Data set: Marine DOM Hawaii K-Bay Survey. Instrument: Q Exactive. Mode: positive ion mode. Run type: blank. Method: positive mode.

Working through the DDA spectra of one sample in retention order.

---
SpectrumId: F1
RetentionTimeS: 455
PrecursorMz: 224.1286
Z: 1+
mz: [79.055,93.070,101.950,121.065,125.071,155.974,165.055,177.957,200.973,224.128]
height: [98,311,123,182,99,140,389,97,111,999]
Composition C12H18NO3+; not identified further. Confidence 0.99.
Peak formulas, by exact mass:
79.055 C6H7+
93.070 C7H9+
121.065 C8H9O+
165.055 C9H9O3+ loss of C3H9N
224.128 C12H18NO3+ precursor

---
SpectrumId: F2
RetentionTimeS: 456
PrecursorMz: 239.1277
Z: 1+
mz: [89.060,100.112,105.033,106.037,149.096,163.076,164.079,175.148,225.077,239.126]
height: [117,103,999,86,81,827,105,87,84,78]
Ion C13H19O4+, likely [M+H]+ of C13H18O4; structure open. Confidence 0.94.
Peak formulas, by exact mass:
89.060 C4H9O2+
105.033 C7H5O+
149.096 C10H13O+ loss of C3H6O3
163.076 C10H11O2+ loss of C3H8O2
239.126 C13H19O4+ precursor
Possible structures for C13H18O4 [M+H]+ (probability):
2-[2-(2-methoxyethoxy)ethoxy]-1-phenylethanone, COCCOCCOCC(=O)c1ccccc1: 0.14
1-(2-hydroxypropoxy)propan-2-yl benzoate, CC(O)COCC(C)OC(=O)c1ccccc1: 0.09
none of these: 0.77

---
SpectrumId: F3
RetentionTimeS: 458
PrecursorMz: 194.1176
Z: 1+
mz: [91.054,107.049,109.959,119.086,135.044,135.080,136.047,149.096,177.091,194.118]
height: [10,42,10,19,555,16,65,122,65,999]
Composition C11H16NO2+; not identified further. Confidence 0.99.
Peak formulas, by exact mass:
107.049 C7H7O+ loss of C4H9NO
135.044 C8H7O2+ loss of C3H9N
149.096 C10H13O+ loss of CH3NO
177.091 C11H13O2+ loss of NH3
194.118 C11H16NO2+ precursor

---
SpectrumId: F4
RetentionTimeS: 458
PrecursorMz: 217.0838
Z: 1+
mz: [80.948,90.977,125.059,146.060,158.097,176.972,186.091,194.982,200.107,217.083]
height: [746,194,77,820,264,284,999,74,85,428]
Unknown.

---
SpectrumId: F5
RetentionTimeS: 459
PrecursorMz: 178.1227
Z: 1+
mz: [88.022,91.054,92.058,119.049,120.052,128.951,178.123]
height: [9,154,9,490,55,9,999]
Composition C11H16NO+; not identified further. Confidence 1.00.
Peak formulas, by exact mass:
91.054 C7H7+ loss of C4H9NO
119.049 C8H7O+ loss of C3H9N
178.123 C11H16NO+ precursor

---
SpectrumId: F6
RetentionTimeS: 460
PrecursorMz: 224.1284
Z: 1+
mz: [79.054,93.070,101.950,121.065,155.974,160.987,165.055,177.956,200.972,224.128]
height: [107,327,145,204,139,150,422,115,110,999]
Composition C12H18NO3+; not identified further. Confidence 0.99.
Peak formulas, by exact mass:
79.054 C6H7+
93.070 C7H9+
121.065 C8H9O+
165.055 C9H9O3+ loss of C3H9N
224.128 C12H18NO3+ precursor

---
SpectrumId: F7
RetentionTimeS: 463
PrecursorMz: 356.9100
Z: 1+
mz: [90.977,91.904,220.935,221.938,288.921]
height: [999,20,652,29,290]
No confident match or formula.

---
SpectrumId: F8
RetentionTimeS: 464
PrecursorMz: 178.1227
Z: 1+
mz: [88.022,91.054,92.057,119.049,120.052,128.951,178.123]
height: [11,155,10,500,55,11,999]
Composition C11H16NO+; not identified further. Confidence 1.00.
Peak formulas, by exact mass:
91.054 C7H7+ loss of C4H9NO
119.049 C8H7O+ loss of C3H9N
178.123 C11H16NO+ precursor

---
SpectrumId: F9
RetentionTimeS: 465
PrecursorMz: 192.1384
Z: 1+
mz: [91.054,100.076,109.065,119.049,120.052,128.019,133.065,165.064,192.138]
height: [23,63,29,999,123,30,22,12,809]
Composition C12H18NO+; not identified further. Likely class: Benzene and substituted derivatives. Confidence 1.00.
Peak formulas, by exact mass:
100.076 C5H10NO+ loss of C7H8
119.049 C8H7O+ loss of C4H11N
192.138 C12H18NO+ precursor

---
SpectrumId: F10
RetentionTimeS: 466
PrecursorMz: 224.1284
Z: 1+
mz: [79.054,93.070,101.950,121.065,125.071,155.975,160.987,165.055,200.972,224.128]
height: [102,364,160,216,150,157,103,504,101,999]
Composition C12H18NO3+; not identified further. Confidence 0.99.
Peak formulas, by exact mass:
79.054 C6H7+
93.070 C7H9+
121.065 C8H9O+
165.055 C9H9O3+ loss of C3H9N
224.128 C12H18NO3+ precursor

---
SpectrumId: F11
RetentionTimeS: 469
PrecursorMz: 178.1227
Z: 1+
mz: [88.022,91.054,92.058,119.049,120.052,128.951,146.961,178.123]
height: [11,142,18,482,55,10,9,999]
Composition C11H16NO+; not identified further. Confidence 1.00.
Peak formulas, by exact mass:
91.054 C7H7+ loss of C4H9NO
119.049 C8H7O+ loss of C3H9N
178.123 C11H16NO+ precursor

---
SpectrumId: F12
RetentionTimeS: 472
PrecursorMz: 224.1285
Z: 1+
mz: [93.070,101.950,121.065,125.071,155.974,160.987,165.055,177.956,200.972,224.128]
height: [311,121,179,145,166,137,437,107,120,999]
Composition C12H18NO3+; not identified further. Confidence 0.99.
Peak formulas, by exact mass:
93.070 C7H9+
121.065 C8H9O+
165.055 C9H9O3+ loss of C3H9N
224.128 C12H18NO3+ precursor

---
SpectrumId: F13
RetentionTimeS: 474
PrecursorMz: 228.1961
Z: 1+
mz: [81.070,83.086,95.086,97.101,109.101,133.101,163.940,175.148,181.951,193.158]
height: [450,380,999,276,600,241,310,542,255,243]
Composition C13H26NO2+; not identified further. Likely class: Fatty Acyls. Confidence 1.00.
Peak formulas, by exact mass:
81.070 C6H9+
83.086 C6H11+
95.086 C7H11+
97.101 C7H13+
109.101 C8H13+
133.101 C10H13+ loss of C3H13NO2
175.148 C13H19+ loss of 2 H2O + NH3
193.158 C13H21O+ loss of H2O + NH3

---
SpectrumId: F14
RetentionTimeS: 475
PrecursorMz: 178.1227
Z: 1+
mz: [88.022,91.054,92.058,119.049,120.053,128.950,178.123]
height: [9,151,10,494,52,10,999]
Composition C11H16NO+; not identified further. Confidence 1.00.
Peak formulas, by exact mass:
91.054 C7H7+ loss of C4H9NO
119.049 C8H7O+ loss of C3H9N
178.123 C11H16NO+ precursor

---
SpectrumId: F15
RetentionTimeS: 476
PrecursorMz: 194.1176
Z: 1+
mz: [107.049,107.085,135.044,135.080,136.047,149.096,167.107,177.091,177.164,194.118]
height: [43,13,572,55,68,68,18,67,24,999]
Composition C11H16NO2+; not identified further. Confidence 0.99.
Peak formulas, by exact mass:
107.049 C7H7O+ loss of C4H9NO
135.044 C8H7O2+ loss of C3H9N
135.080 C9H11O+ loss of C2H5NO
149.096 C10H13O+ loss of CH3NO
177.091 C11H13O2+ loss of NH3
194.118 C11H16NO2+ precursor

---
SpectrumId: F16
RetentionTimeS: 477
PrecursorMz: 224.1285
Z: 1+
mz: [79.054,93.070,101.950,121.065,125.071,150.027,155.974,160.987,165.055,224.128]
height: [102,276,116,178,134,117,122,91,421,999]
Composition C12H18NO3+; not identified further. Confidence 0.99.
Peak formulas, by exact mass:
79.054 C6H7+
93.070 C7H9+
121.065 C8H9O+
165.055 C9H9O3+ loss of C3H9N
224.128 C12H18NO3+ precursor

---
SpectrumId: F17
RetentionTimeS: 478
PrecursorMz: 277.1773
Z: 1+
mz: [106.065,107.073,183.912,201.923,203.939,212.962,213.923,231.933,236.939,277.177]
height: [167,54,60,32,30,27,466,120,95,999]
Not annotated.

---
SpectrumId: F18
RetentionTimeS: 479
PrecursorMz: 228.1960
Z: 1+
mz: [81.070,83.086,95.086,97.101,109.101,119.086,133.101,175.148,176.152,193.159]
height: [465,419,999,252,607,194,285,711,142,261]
Composition C13H26NO2+; not identified further. Likely class: Fatty Acyls. Confidence 1.00.
Peak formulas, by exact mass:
81.070 C6H9+
83.086 C6H11+
95.086 C7H11+
97.101 C7H13+
109.101 C8H13+
119.086 C9H11+
133.101 C10H13+ loss of C3H13NO2
175.148 C13H19+ loss of 2 H2O + NH3
193.159 C13H21O+ loss of H2O + NH3

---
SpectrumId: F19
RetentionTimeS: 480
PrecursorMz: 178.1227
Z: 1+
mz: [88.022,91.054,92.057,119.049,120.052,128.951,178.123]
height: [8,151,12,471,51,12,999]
Composition C11H16NO+; not identified further. Confidence 1.00.
Peak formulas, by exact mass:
91.054 C7H7+ loss of C4H9NO
119.049 C8H7O+ loss of C3H9N
178.123 C11H16NO+ precursor

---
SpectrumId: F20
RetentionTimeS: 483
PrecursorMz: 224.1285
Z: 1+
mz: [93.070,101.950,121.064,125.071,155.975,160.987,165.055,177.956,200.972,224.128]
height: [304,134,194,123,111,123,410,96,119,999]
Composition C12H18NO3+; not identified further. Confidence 0.99.
Peak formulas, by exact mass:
93.070 C7H9+
121.064 C8H9O+
165.055 C9H9O3+ loss of C3H9N
224.128 C12H18NO3+ precursor

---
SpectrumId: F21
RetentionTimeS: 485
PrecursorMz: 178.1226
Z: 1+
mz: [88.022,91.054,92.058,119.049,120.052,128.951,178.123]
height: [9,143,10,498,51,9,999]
Composition C11H16NO+; not identified further. Confidence 1.00.
Peak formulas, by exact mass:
91.054 C7H7+ loss of C4H9NO
119.049 C8H7O+ loss of C3H9N
178.123 C11H16NO+ precursor

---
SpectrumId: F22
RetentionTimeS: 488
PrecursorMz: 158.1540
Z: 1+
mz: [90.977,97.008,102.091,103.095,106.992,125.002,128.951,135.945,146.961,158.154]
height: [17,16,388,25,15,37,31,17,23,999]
Ion C9H20NO+, likely [M+H]+ of C9H19NO; structure open. Confidence 0.97.
Peak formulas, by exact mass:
102.091 C5H12NO+ loss of C4H8
158.154 C9H20NO+ precursor

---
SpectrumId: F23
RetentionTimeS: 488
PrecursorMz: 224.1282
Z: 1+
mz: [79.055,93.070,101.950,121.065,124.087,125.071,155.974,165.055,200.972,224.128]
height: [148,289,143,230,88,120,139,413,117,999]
Composition C12H18NO3+; not identified further. Confidence 0.99.
Peak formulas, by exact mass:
79.055 C6H7+
93.070 C7H9+
121.065 C8H9O+
165.055 C9H9O3+ loss of C3H9N
224.128 C12H18NO3+ precursor

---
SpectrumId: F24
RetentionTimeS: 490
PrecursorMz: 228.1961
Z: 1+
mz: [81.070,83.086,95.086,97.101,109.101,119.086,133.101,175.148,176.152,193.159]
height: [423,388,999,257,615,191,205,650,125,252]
Composition C13H26NO2+; not identified further. Likely class: Fatty Acyls. Confidence 1.00.
Peak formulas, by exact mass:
81.070 C6H9+
83.086 C6H11+
95.086 C7H11+
97.101 C7H13+
109.101 C8H13+
119.086 C9H11+
133.101 C10H13+ loss of C3H13NO2
175.148 C13H19+ loss of 2 H2O + NH3
193.159 C13H21O+ loss of H2O + NH3

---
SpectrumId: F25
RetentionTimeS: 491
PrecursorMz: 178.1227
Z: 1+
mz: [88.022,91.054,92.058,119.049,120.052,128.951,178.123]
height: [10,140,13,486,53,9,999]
Composition C11H16NO+; not identified further. Confidence 1.00.
Peak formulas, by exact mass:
91.054 C7H7+ loss of C4H9NO
119.049 C8H7O+ loss of C3H9N
178.123 C11H16NO+ precursor

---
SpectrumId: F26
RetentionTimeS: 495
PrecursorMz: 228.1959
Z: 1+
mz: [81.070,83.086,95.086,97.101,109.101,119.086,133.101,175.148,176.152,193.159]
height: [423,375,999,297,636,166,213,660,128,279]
Composition C13H26NO2+; not identified further. Likely class: Fatty Acyls. Confidence 1.00.
Peak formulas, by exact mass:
81.070 C6H9+
83.086 C6H11+
95.086 C7H11+
97.101 C7H13+
109.101 C8H13+
119.086 C9H11+
133.101 C10H13+ loss of C3H13NO2
175.148 C13H19+ loss of 2 H2O + NH3
193.159 C13H21O+ loss of H2O + NH3

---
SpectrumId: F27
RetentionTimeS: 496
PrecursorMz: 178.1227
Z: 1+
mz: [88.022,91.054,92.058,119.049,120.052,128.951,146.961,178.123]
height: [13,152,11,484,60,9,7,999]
Composition C11H16NO+; not identified further. Confidence 1.00.
Peak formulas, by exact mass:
91.054 C7H7+ loss of C4H9NO
119.049 C8H7O+ loss of C3H9N
178.123 C11H16NO+ precursor

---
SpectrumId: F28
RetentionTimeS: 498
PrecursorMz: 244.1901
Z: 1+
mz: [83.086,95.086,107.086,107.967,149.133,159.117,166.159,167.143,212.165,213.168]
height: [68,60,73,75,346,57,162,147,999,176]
Ion C13H26NO3+, likely [M+H]+ of C13H25NO3; structure open. Likely class: Fatty Acyls. Confidence 0.96.
Peak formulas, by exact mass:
83.086 C6H11+
95.086 C7H11+
107.086 C8H11+
149.133 C11H17+ loss of C2H9NO3
159.117 C12H15+ loss of CH11NO3
166.159 C11H20N+ loss of C2H6O3
167.143 C11H19O+ loss of C2H7NO2
212.165 C12H22NO2+ loss of CH4O

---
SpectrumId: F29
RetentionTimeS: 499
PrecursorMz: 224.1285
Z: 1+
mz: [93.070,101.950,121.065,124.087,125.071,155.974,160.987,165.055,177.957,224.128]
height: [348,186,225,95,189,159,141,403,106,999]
Composition C12H18NO3+; not identified further. Confidence 0.99.
Peak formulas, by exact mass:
93.070 C7H9+
121.065 C8H9O+
165.055 C9H9O3+ loss of C3H9N
224.128 C12H18NO3+ precursor

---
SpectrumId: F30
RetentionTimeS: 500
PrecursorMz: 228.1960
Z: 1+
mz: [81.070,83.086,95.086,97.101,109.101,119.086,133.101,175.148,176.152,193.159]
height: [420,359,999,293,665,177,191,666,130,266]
Composition C13H26NO2+; not identified further. Likely class: Fatty Acyls. Confidence 1.00.
Peak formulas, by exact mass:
81.070 C6H9+
83.086 C6H11+
95.086 C7H11+
97.101 C7H13+
109.101 C8H13+
119.086 C9H11+
133.101 C10H13+ loss of C3H13NO2
175.148 C13H19+ loss of 2 H2O + NH3
193.159 C13H21O+ loss of H2O + NH3

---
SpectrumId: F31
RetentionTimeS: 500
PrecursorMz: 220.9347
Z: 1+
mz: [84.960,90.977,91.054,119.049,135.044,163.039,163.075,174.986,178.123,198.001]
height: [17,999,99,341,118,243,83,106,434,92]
Not annotated.

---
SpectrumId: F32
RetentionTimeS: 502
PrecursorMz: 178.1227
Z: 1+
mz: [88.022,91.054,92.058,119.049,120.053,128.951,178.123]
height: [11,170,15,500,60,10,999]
Composition C11H16NO+; not identified further. Confidence 1.00.
Peak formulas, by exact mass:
91.054 C7H7+ loss of C4H9NO
119.049 C8H7O+ loss of C3H9N
178.123 C11H16NO+ precursor

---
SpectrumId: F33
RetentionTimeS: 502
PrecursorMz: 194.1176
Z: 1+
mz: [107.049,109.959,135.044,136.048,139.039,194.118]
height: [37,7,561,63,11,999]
Composition C11H16NO2+; not identified further. Confidence 0.99.
Peak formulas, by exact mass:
107.049 C7H7O+ loss of C4H9NO
135.044 C8H7O2+ loss of C3H9N
194.118 C11H16NO2+ precursor

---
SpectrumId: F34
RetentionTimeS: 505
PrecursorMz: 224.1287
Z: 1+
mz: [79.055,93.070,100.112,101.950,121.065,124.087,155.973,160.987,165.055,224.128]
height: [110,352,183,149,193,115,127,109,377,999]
Composition C12H18NO3+; not identified further. Confidence 0.99.
Peak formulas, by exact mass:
79.055 C6H7+
93.070 C7H9+
100.112 C6H14N+
121.065 C8H9O+
165.055 C9H9O3+ loss of C3H9N
224.128 C12H18NO3+ precursor

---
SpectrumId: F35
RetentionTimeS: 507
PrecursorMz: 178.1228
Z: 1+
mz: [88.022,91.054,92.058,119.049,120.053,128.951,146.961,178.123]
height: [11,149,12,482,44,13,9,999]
Composition C11H16NO+; not identified further. Confidence 1.00.
Peak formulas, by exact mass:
91.054 C7H7+ loss of C4H9NO
119.049 C8H7O+ loss of C3H9N
178.123 C11H16NO+ precursor

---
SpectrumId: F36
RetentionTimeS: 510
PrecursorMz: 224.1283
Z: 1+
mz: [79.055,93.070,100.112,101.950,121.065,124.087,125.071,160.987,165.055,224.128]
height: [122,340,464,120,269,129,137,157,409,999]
Composition C12H18NO3+; not identified further. Confidence 0.99.
Peak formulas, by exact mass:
79.055 C6H7+
93.070 C7H9+
100.112 C6H14N+
121.065 C8H9O+
165.055 C9H9O3+ loss of C3H9N
224.128 C12H18NO3+ precursor

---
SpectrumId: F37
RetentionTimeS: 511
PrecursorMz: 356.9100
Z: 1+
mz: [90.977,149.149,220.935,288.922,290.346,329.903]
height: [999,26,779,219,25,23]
No confident match or formula.

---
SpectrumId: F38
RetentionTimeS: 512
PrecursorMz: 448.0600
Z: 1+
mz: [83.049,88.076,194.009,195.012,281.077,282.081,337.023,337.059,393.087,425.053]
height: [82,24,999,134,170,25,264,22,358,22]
No annotation.
